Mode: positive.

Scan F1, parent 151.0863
strong (>30%): 133.0761 [C8H9N2+ (H2O lost)] 151.0868 [C8H11N2O+ precursor]
medium (5-30%): 121.0761 [C7H9N2+ (CH2O lost)] 128.0194 131.0607 100.0245
weak (<5%): 110.0088 118.0527 106.0652 82.0141
Annotation?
The ion is C8H11N2O+. (p = 0.99). Retention time: 1.7 min.
Ranked candidates: 0.11 Cc1nccnc1C=CCO as [M+H]+ (in silico); 0.07 2-[5-(2-hydroxyethyl)pyrazin-2-yl]ethanol, OCCc1cnc(CCO)cn1 as [M+H-H2O]+; 0.04 3-(4-methylpyrimidin-2-yl)prop-2-en-1-ol, Cc1ccnc(C=CCO)n1 as [M+H]+; 0.78 something else

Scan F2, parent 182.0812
strong (>30%): 168.0657 [C8H10NO3+ (CH2 lost)] 140.0708 [C7H10NO2+ (C2H2O lost)]
medium (5-30%): 182.0813 [C9H12NO3+ precursor]
What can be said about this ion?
Ion C9H12NO3+, likely [M+H]+ of C9H11NO3; structure open. Likely class: Pyridines and derivatives. (p = 0.99). Retention time: 3.8 min.

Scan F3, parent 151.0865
strong (>30%): 151.0868 [C8H11N2O+ precursor] 133.0762 [C8H9N2+ (H2O lost)] 121.0761 [C7H9N2+ (CH2O lost)]
medium (5-30%): 128.0195 131.0604 108.0806 [C7H10N+ (HNCO lost)] 108.0685 100.0244
weak (<5%): 123.0913 [C7H11N2+ (CO lost)] 106.0652 [C7H8N+ (CH3NO lost)] 105.0033 87.0044 110.0090 118.0525
Identity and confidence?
The ion is C8H11N2O+. (p = 0.99). Retention time: 3.0 min.
Ranked candidates: 0.11 Cc1nccnc1C=CCO as [M+H]+ (in silico); 0.07 2-[5-(2-hydroxyethyl)pyrazin-2-yl]ethanol, OCCc1cnc(CCO)cn1 as [M+H-H2O]+; 0.04 3-(4-methylpyrimidin-2-yl)prop-2-en-1-ol, Cc1ccnc(C=CCO)n1 as [M+H]+; 0.78 something else

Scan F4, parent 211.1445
strong (>30%): 211.1443 [C11H19N2O2+ precursor] 193.1339 [C11H17N2O+ (H2O lost)] 150.0916 [C9H12NO+ (C2H7NO lost)]
medium (5-30%): 128.9509 137.1075 [C8H13N2+ (C3H6O2 lost)] 168.1020 [C9H14NO2+ (C2H5N lost)] 175.1233 [C11H15N2+ (2 H2O lost)] 146.9613
weak (<5%): 82.0653 [C5H8N+] 149.1073 [C9H13N2+ (C2H6O2 lost)] 176.0706 194.0813 87.0442 [C4H7O2+] 136.0998
Identity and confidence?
The ion is C11H19N2O2+. (p = 0.98). Retention time: 3.9 min.

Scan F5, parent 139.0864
strong (>30%): 96.0809 [C6H10N+ (HNCO lost)]
medium (5-30%): 139.0867 [C7H11N2O+ precursor] 68.0499 [C4H6N+ (C3H5NO lost)] 56.9653 121.0761 [C7H9N2+ (H2O lost)]
weak (<5%): 122.0601 [C7H8NO+ (NH3 lost)] 111.0442 113.9638 109.0763
Best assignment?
Ion C7H11N2O+, likely [M+H]+ of C7H10N2O; structure open. (p = 0.94). Retention time: 2.0 min.

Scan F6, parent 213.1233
strong (>30%): 213.1236 [C10H17N2O3+ precursor] 177.1024 [C10H13N2O+ (2 H2O lost)] 195.1129 [C10H15N2O2+ (H2O lost)] 135.0917 [C8H11N2+ (C2H6O3 lost)]
medium (5-30%): 149.1076 [C9H13N2+ (CH2O2 + H2O lost)] 147.0915 [C9H11N2+ (CH6O3 lost)] 151.0868 [C8H11N2O+ (C2H6O2 lost)] 165.1026 [C9H13N2O+ (CH4O2 lost)]
weak (<5%): 159.0916 [C10H11N2+ (3 H2O lost)] 123.0920 [C7H11N2+ (C3H6O3 lost)] 61.0289 [C2H5O2+] 84.9599
Which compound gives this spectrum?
Ion C10H17N2O3+, likely [M+H]+ of C10H16N2O3; structure open. Likely class: Diazines. (p = 0.99). Retention time: 1.8 min.
Ranked candidates for C10H16N2O3 [M+H]+: 0.08 Cc1cnc(C)c(CC(O)C(O)CO)n1 (in silico); 0.07 4-(5,6-dimethylpyrazin-2-yl)butane-1,2,3-triol, Cc1ncc(CC(O)C(O)CO)nc1C; 0.04 Cc1cnc(CC(O)C(O)CO)c(C)n1 (in silico); 0.81 something else

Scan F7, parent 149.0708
strong (>30%): 149.0710 [C8H9N2O+ precursor] 121.0762 [C7H9N2+ (CO lost)]
medium (5-30%): 130.9667 119.0606 [C7H7N2+ (CH2O lost)] 107.9506 89.9400 131.0602 [C8H7N2+ (H2O lost)] 125.9610
weak (<5%): 111.0554 [C5H7N2O+ (C3H2 lost)] 103.0540 120.0684 131.0506
What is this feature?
The ion is C8H9N2O+. (p = 0.97). Retention time: 1.3 min.

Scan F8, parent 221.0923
strong (>30%): 221.0924 [C11H13N2O3+ precursor] 203.0815 [C11H11N2O2+ (H2O lost)] 147.0553 [C8H7N2O+ (C3H6O2 lost)] 133.0763 [C8H9N2+ (C3H4O3 lost)]
medium (5-30%): 193.0970 [C10H13N2O2+ (CO lost)] 161.0710 [C9H9N2O+ (C2H4O2 lost)] 179.0815 [C9H11N2O2+ (C2H2O lost)] 149.0713 [C8H9N2O+ (C3H4O2 lost)] 178.0740 [C9H10N2O2+•] 150.0791 [C8H10N2O+•] 175.0866 [C10H11N2O+ (CH2O2 lost)] 122.0838 [C7H10N2+•] 174.9852 165.0661 [C8H9N2O2+ (C3H4O lost)]
Which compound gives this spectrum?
Ion C11H13N2O3+, likely [M+H]+ of C11H12N2O3; structure open. (p = 0.93). Retention time: 3.7 min.

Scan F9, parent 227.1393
strong (>30%): 227.1393 [C11H19N2O3+ precursor] 191.1179 [C11H15N2O+ (2 H2O lost)]
medium (5-30%): 149.1077 [C9H13N2+ (C2H6O3 lost)] 209.1286 [C11H17N2O2+ (H2O lost)] 163.1232 [C10H15N2+ (CH2O2 + H2O lost)] 208.9436 74.0967 [C4H12N+] 137.1074 [C8H13N2+ (C3H6O3 lost)] 203.9386
weak (<5%): 185.9279 113.9638 161.1076 [C10H13N2+ (CH6O3 lost)] 179.1183 [C10H15N2O+ (CH4O2 lost)] 165.1022 [C9H13N2O+ (C2H6O2 lost)]
What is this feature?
Ion C11H19N2O3+, likely [M+H]+ of C11H18N2O3; structure open. Likely class: Diazines. (p = 0.96). Retention time: 2.9 min.
Ranked candidates for C11H18N2O3 [M+H]+: 0.12 Cc1nc(C)c(CC(O)C(O)CO)nc1C (in silico); 0.88 something else

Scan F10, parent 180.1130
strong (>30%): 163.0868 [C9H11N2O+ (NH3 lost)] 180.1135 [C9H14N3O+ precursor]
medium (5-30%): 135.0918 [C8H11N2+ (CH3NO lost)]
weak (<5%): 152.0709 108.0445 56.9654 136.0999 134.0599
What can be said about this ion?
The ion is C9H14N3O+. (p = 0.99). Retention time: 2.7 min.

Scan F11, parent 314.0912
strong (>30%): 136.0619 [C5H6N5+ protonated adenine] 97.0286 [C5H5O2+]
medium (5-30%): 314.0910 [C11H16N5O4S+ precursor] 296.0809
weak (<5%): 164.0569 [C6H6N5O+] 143.0160 [C6H7O2S+] 179.0370 178.0722 [C7H8N5O+]
What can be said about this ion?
C11H15N5O4S, seen as [M+H]+. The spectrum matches 5'-Deoxy-5'-(methylsulfinyl)adenosine, n1cnc(N)c2ncn(C3OC(CS(C)=O)C(O)C3O)c12 (MSI level 2). (Nucleosides, nucleotides, and analogues / 5'-deoxyribonucleosides). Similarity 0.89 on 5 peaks. Retention time: 0.9 min.

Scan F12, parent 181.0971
strong (>30%): 163.0868 [C9H11N2O+ (H2O lost)] 135.0918 [C8H11N2+ (CH2O2 lost)] 181.0974 [C9H13N2O2+ precursor] 138.0915 [C8H12NO+ (HNCO lost)] 133.0761 [C8H9N2+ (CH4O2 lost)] 164.0904 121.0761 [C7H9N2+ (C2H4O2 lost)] 145.0762 [C9H9N2+ (2 H2O lost)]
medium (5-30%): 136.0951 122.0840 [C7H10N2+•] 111.9685 125.0710 [C6H9N2O+ (C3H4O lost)] 109.0761 [C6H9N2+ (C3H4O2 lost)] 116.9721
Identity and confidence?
The ion is C9H13N2O2+. (p = 0.99). Retention time: 2.0 min.

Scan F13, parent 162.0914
strong (>30%): 162.0914 [C10H12NO+ precursor]
medium (5-30%): 144.0811 [C10H10N+ (H2O lost)] 120.0809 [C8H10N+ (C2H2O lost)] 120.0444 [C7H6NO+ (C3H6 lost)]
weak (<5%): 134.0964 [C9H12N+ (CO lost)] 117.9797 118.0647 [C8H8N+ (C2H4O lost)] 70.9445
What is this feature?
The ion is C10H12NO+. (p = 1.00). Retention time: 4.3 min.

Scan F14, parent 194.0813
strong (>30%): 166.0865 [C9H12NO2+ (CO lost)] 87.0443 [C4H7O2+] 108.0445 [C6H6NO+ (C4H6O2 lost)] 136.0759 [C8H10NO+ (C2H2O2 lost)] 177.1024
medium (5-30%): 194.0813 [C10H12NO3+ precursor] 149.1076 80.0497 [C5H6N+] 111.9683 148.0761 [C9H10NO+ (CH2O2 lost)] 164.0708 [C9H10NO2+ (CH2O lost)] 180.0859
weak (<5%): 170.9741 120.0816
Annotation?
The ion is C10H12NO3+. (p = 0.99). Retention time: 3.8 min.
Ranked candidates: 0.49 4-[2-formyl-5-(hydroxymethyl)pyrrol-1-yl]butanoic acid, O=Cc1ccc(CO)n1CCCC(=O)O as [M+H-H2O]+; 0.09 CCC1C(=O)OCc2ccc(C=O)n21 as [M+H]+; 0.42 something else

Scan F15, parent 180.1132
strong (>30%): 163.0868 [C9H11N2O+ (NH3 lost)] 180.1134 [C9H14N3O+ precursor] 135.0918 [C8H11N2+ (CH3NO lost)]
weak (<5%): 136.0995 121.0762
Annotation?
The ion is C9H14N3O+. (p = 0.99). Retention time: 1.7 min.

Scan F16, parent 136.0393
strong (>30%): 136.0395 [C7H6NO2+ precursor]
medium (5-30%): 94.0289 [C5H4NO+ (C2H2O lost)]
weak (<5%): 91.0543 117.9596 126.9556 76.9336 118.0654 108.0887 53.9395 55.9349 108.0819 119.0498
Which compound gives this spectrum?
The ion is C7H6NO2+. (p = 0.94). Retention time: 1.9 min.

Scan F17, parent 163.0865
strong (>30%): 163.0868 [C9H11N2O+ precursor] 135.0917 [C8H11N2+ (CO lost)]
medium (5-30%): 139.9822 120.0807 [C8H10N+ (HNCO lost)]
weak (<5%): 116.9667 133.0761 [C8H9N2+ (CH2O lost)] 80.9454 145.0757 [C9H9N2+ (H2O lost)] 85.0653 [C5H9O+ (C4H2N2 lost)] 118.0658 [C8H8N+ (CH3NO lost)] 121.9568 90.8825 71.0497 [C4H7O+ (C5H4N2 lost)] 81.0338
Which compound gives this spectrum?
The ion is C9H11N2O+. (p = 0.99). Retention time: 1.6 min.

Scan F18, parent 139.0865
strong (>30%): 121.0761 [C7H9N2+ (H2O lost)] 139.0867 [C7H11N2O+ precursor] 109.0762 [C6H9N2+ (CH2O lost)]
medium (5-30%): 56.9653
weak (<5%): 111.0554 [C5H7N2O+ (C2H4 lost)] 96.0683
Annotation?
Ion C7H11N2O+, likely [M+H]+ of C7H10N2O; structure open. (p = 0.92). Retention time: 1.3 min.
Ranked candidates for C7H10N2O [M+H]+: 0.30 2-(3-methylpyrazin-2-yl)ethanol, Cc1nccnc1CCO; 0.21 2-(6-methylpyrazin-2-yl)ethanol, Cc1cncc(CCO)n1; 0.05 2-(5-methylpyrazin-2-yl)ethanol, Cc1cnc(CCO)cn1; 0.03 3-(2-methyl-1H-imidazol-5-yl)prop-2-en-1-ol, Cc1ncc(C=CCO)[nH]1; 0.41 something else

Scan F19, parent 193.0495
strong (>30%): 193.0497 [C10H9O4+ precursor]
medium (5-30%): 165.0549 [C9H9O3+ (CO lost)] 147.0443 [C9H7O2+ (CH2O2 lost)] 98.0602 119.0494 [C8H7O+ (C2H2O3 lost)] 175.0394 [C10H7O3+ (H2O lost)] 179.0817 126.0552
weak (<5%): 137.0600 [C8H9O2+ (C2O2 lost)] 133.1013 91.0542 [C7H7+] 151.0865 175.0864 107.9600
Identity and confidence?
The ion is C10H9O4+. (p = 1.00). Retention time: 4.0 min.

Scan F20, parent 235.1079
strong (>30%): 235.1080 [C12H15N2O3+ precursor] 217.0975 [C12H13N2O2+ (H2O lost)]
medium (5-30%): 161.0712 [C9H9N2O+ (C3H6O2 lost)] 207.1131 [C11H15N2O2+ (CO lost)] 147.0918 [C9H11N2+ (C3H4O3 lost)] 175.0868 [C10H11N2O+ (C2H4O2 lost)] 109.0762 [C6H9N2+] 127.0392 [C6H7O3+] 150.0552 [C8H8NO2+ (C4H7NO lost)] 107.0605 [C6H7N2+] 136.0998 [C8H12N2+•] 133.0761 [C8H9N2+] 164.0945 [C9H12N2O+•] 189.1021 [C11H13N2O+ (CH2O2 lost)]
Annotation?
Ion C12H15N2O3+, likely [M+H]+ of C12H14N2O3; structure open. (p = 0.91). Retention time: 4.5 min.

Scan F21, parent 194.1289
strong (>30%): 177.1024 [C10H13N2O+ (NH3 lost)] 194.1290 [C10H16N3O+ precursor] 149.1075 [C9H13N2+ (CH3NO lost)]
medium (5-30%): 98.0602 [C5H8NO+ (C5H8N2 lost)]
weak (<5%): 166.0866 126.0552 87.0442 150.1153 108.0444 111.9686 136.0757 135.0916
Annotation?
The ion is C10H16N3O+. (p = 0.93). Retention time: 3.5 min.

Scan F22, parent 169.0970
strong (>30%): 151.0868 [C8H11N2O+ (H2O lost)] 169.0974 [C8H13N2O2+ precursor]
medium (5-30%): 133.0761 [C8H9N2+ (2 H2O lost)] 95.0605 [C5H7N2+ (C3H6O2 lost)] 107.0604 [C6H7N2+ (C2H6O2 lost)] 121.0761 [C7H9N2+ (CH4O2 lost)] 134.0602 [C8H8NO+ (H2O + NH3 lost)] 123.0917 [C7H11N2+ (CH2O2 lost)]
weak (<5%): 152.0708 [C8H10NO2+ (NH3 lost)] 131.0605 108.0809 [C7H10N+ (CH3NO2 lost)] 70.0656 109.0762 [C6H9N2+ (C2H4O2 lost)] 80.0497 [C5H6N+ (C3H7NO2 lost)]
Which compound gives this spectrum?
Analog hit: 5-acetyl-2,6-dimethyl-2,3-dihydro-1H-pyridin-4-one | CC(=O)C1=C(C)NC(C)CC1=O | [M+H]+ | delta +0.9952 | +N -CH. Formula C8H12N2O2, [M+H]+. The scaffold is a hypothesis. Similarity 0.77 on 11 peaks. Retention time: 1.3 min.

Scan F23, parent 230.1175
strong (>30%): 212.1072 [C14H14NO+ (H2O lost)] 91.0544 [C7H7+] 230.1177 [C14H16NO2+ precursor]
medium (5-30%): 194.0965 [C14H12N+ (2 H2O lost)]
weak (<5%): 134.0600
Identity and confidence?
Ion C14H16NO2+, likely [M+H]+ of C14H15NO2; structure open. (p = 0.91). Retention time: 3.8 min.

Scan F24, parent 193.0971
strong (>30%): 179.0816 [C9H11N2O2+ (CH2 lost)]
medium (5-30%): 193.0979 [C10H13N2O2+ precursor] 175.0865 [C10H11N2O+ (H2O lost)] 147.0917 [C9H11N2+ (CH2O2 lost)] 151.0867 [C8H11N2O+ (C2H2O lost)] 161.0709 [C9H9N2O+ (CH4O lost)] 133.0762 [C8H9N2+ (C2H4O2 lost)] 98.0602 [C5H8NO+ (C5H5NO lost)] 145.0762 [C9H9N2+ (CH4O2 lost)] 165.0551 147.0443 [C9H7O2+ (CH6N2 lost)]
weak (<5%): 126.0550 [C6H8NO2+ (C4H5N lost)] 176.0903 119.0493
Annotation?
Ion C10H13N2O2+, likely [M+H]+ of C10H12N2O2; structure open. (p = 0.76). Retention time: 3.9 min.
Ranked candidates for C10H12N2O2 [M+H]+: 0.14 methyl 5,6,7,8-tetrahydro-1,5-naphthyridine-2-carboxylate, COC(=O)c1ccc2c(n1)CCCN2; 0.10 methyl 1,2,3,4-tetrahydro-1,7-naphthyridine-6-carboxylate, COC(=O)c1cc2c(cn1)NCCC2; 0.07 methyl 5,6,7,8-tetrahydro-1,8-naphthyridine-2-carboxylate, COC(=O)c1ccc2c(n1)NCCC2; 0.05 methyl 5,6,7,8-tetrahydro-2,7-naphthyridine-3-carboxylate, COC(=O)c1cc2c(cn1)CNCC2; 0.04 methyl 5,6,7,8-tetrahydro-1,7-naphthyridine-2-carboxylate, COC(=O)c1ccc2c(n1)CNCC2; 0.60 something else

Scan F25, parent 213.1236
strong (>30%): 213.1236 [C10H17N2O3+ precursor] 177.1023 [C10H13N2O+ (2 H2O lost)] 195.1128 [C10H15N2O2+ (H2O lost)] 135.0917 [C8H11N2+ (C2H6O3 lost)]
medium (5-30%): 149.1077 [C9H13N2+ (CH2O2 + H2O lost)] 165.1025 [C9H13N2O+ (CH4O2 lost)] 147.0917 [C9H11N2+ (CH6O3 lost)]
weak (<5%): 123.0917 [C7H11N2+ (C3H6O3 lost)] 151.0872 [C8H11N2O+ (C2H6O2 lost)] 159.0919 [C10H11N2+ (3 H2O lost)] 149.1189 88.0758 [C4H10NO+] 139.0867 149.1326
Which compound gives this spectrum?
Ion C10H17N2O3+, likely [M+H]+ of C10H16N2O3; structure open. Likely class: Diazines. (p = 0.99). Retention time: 1.4 min.
Ranked candidates for C10H16N2O3 [M+H]+: 0.08 Cc1cnc(C)c(CC(O)C(O)CO)n1 (in silico); 0.07 4-(5,6-dimethylpyrazin-2-yl)butane-1,2,3-triol, Cc1ncc(CC(O)C(O)CO)nc1C; 0.04 Cc1cnc(CC(O)C(O)CO)c(C)n1 (in silico); 0.81 something else

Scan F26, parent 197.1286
strong (>30%): 197.1288 [C10H17N2O2+ precursor] 179.1182 [C10H15N2O+ (H2O lost)]
medium (5-30%): 123.0919 [C7H11N2+ (C3H6O2 lost)] 161.1080 [C10H13N2+ (2 H2O lost)] 137.0713 [C7H9N2O+ (C3H8O lost)] 113.9636 135.0916 [C8H11N2+ (C2H6O2 lost)] 72.0811 [C4H10N+] 169.1337 [C9H17N2O+ (CO lost)] 70.0655 [C4H8N+]
weak (<5%): 94.0653 [C6H8N+] 114.9666 149.1075 [C9H13N2+ (CH4O2 lost)] 180.0657
Best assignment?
The ion is C10H17N2O2+. (p = 1.00). Retention time: 2.5 min.

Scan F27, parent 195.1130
strong (>30%): 149.1075 [C9H13N2+ (CH2O2 lost)] 195.1130 [C10H15N2O2+ precursor] 177.1025 [C10H13N2O+ (H2O lost)]
medium (5-30%): 123.0918 [C7H11N2+ (C3H4O2 lost)] 112.9667
weak (<5%): 177.0553 136.0997 138.0665
Annotation?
The ion is C10H15N2O2+. (p = 0.99). Retention time: 4.1 min.
Ranked candidates for C10H14N2O2 [M+H]+: 0.11 3-ethyl-4-(1H-imidazol-5-ylmethyl)oxolan-2-one, CCC1C(=O)OCC1Cc1cnc[nH]1; 0.07 Laccarin, CC(O)=C1C(O)=NC2C1=NCCC2C; 0.04 3-(4,5,6,7-tetrahydro-1H-benzimidazol-2-yl)propanoic acid, O=C(O)CCc1nc2c([nH]1)CCCC2; 0.78 something else

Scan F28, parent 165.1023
strong (>30%): 147.0918 [C9H11N2+ (H2O lost)] 165.1024 [C9H13N2O+ precursor] 121.0761 [C7H9N2+ (C2H4O lost)]
weak (<5%): 101.0254 135.0917 108.0685
What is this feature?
The ion is C9H13N2O+. (p = 0.99). Retention time: 4.2 min.

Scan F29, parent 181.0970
strong (>30%): 135.0918 [C8H11N2+ (CH2O2 lost)] 163.0868 [C9H11N2O+ (H2O lost)] 181.0974 [C9H13N2O2+ precursor]
medium (5-30%): 116.9721 111.9685 139.9886 109.0761 [C6H9N2+ (C3H4O2 lost)] 164.0710 [C9H10NO2+ (NH3 lost)] 98.9613 122.0601 [C7H8NO+ (C2H5NO lost)]
weak (<5%): 129.9795 139.9633 136.0762 121.1009
What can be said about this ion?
The ion is C9H13N2O2+. (p = 1.00). Retention time: 3.6 min.

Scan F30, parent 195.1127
strong (>30%): 177.1024 [C10H13N2O+ (H2O lost)] 138.0663 195.1130 [C10H15N2O2+ precursor] 149.1075 [C9H13N2+ (CH2O2 lost)] 159.0918 [C10H11N2+ (2 H2O lost)]
medium (5-30%): 135.0917 [C8H11N2+ (C2H4O2 lost)] 147.0918 [C9H11N2+ (CH4O2 lost)] 178.1059 121.0762 [C7H9N2+ (C3H6O2 lost)] 152.1069 [C9H14NO+ (HNCO lost)] 133.0763 [C8H9N2+ (C2H6O2 lost)] 99.0635 98.0602 [C5H8NO+ (C5H7NO lost)] 112.9669
What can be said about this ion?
Ion C10H15N2O2+, likely [M+H]+ of C10H14N2O2; structure open. Likely class: Diazines. (p = 0.94). Retention time: 3.6 min.
Ranked candidates for C10H14N2O2 [M+H]+: 0.07 4-(5,6-dimethylpyrazin-2-yl)but-3-ene-1,2-diol, Cc1ncc(C=CC(O)CO)nc1C; 0.04 Cc1cnc(C=CC(O)CO)c(C)n1 (in silico); 0.89 something else

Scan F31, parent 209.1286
strong (>30%): 209.1287 [C11H17N2O2+ precursor] 191.1182 [C11H15N2O+ (H2O lost)] 163.1231 [C10H15N2+ (CH2O2 lost)]
medium (5-30%): 149.1075 [C9H13N2+ (C2H4O2 lost)] 161.1076 [C10H13N2+ (CH4O2 lost)] 173.1076 [C11H13N2+ (2 H2O lost)] 178.1104 [C10H14N2O+•]
weak (<5%): 179.1182 [C10H15N2O+ (CH2O lost)] 150.1150 137.1075 [C8H13N2+ (C3H4O2 lost)] 117.9597 80.0496 [C5H6N+] 135.0916 [C8H11N2+ (C3H6O2 lost)] 162.1157
Annotation?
The ion is C11H17N2O2+. (p = 0.99). Retention time: 4.4 min.

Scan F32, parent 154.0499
strong (>30%): 140.0343 [C6H6NO3+ (CH2 lost)]
medium (5-30%): 112.0394 [C5H6NO2+ (C2H2O lost)] 154.0500 [C7H8NO3+ precursor]
weak (<5%): 122.0237
Annotation?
Ion C7H8NO3+, likely [M+H]+ of C7H7NO3; structure open. Likely class: Pyridines and derivatives. (p = 0.99). Retention time: 3.0 min.
Ranked candidates for C7H7NO3 [M+H]+: 0.09 methyl 3-hydroxypyridine-2-carboxylate, COC(=O)c1ncccc1O; 0.03 methyl 5-hydroxypyridine-2-carboxylate, COC(=O)c1ccc(O)cn1; 0.88 something else

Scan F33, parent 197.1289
strong (>30%): 179.1181 [C10H15N2O+ (H2O lost)] 197.1286 [C10H17N2O2+ precursor] 161.1076 [C10H13N2+ (2 H2O lost)]
medium (5-30%): 123.0918 [C7H11N2+ (C3H6O2 lost)] 138.0914 [C8H12NO+ (C2H5NO lost)] 180.1020 [C10H14NO2+ (NH3 lost)] 135.0918 [C8H11N2+ (C2H6O2 lost)] 113.9640
weak (<5%): 154.0860 114.9649 150.0795 159.0917 122.0837 134.0963
What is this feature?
Ion C10H17N2O2+, likely [M+H]+ of C10H16N2O2; structure open. (p = 0.82). Retention time: 3.5 min.

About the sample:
MS platform: Q Exactive
Study design: Common burger ingredients and whole burgers were extracted and profiled by untargeted LC-MS/MS to characterize the food metabolome of a typical human diet. Food types are compared, and two methanol-water ratios were used for some ingredients.
Run details: material: Fries; extract: methanol-water 1:1; method: reverse phase C18, positive ESI, Q Exactive
Data set: Burger ingredients common human diet
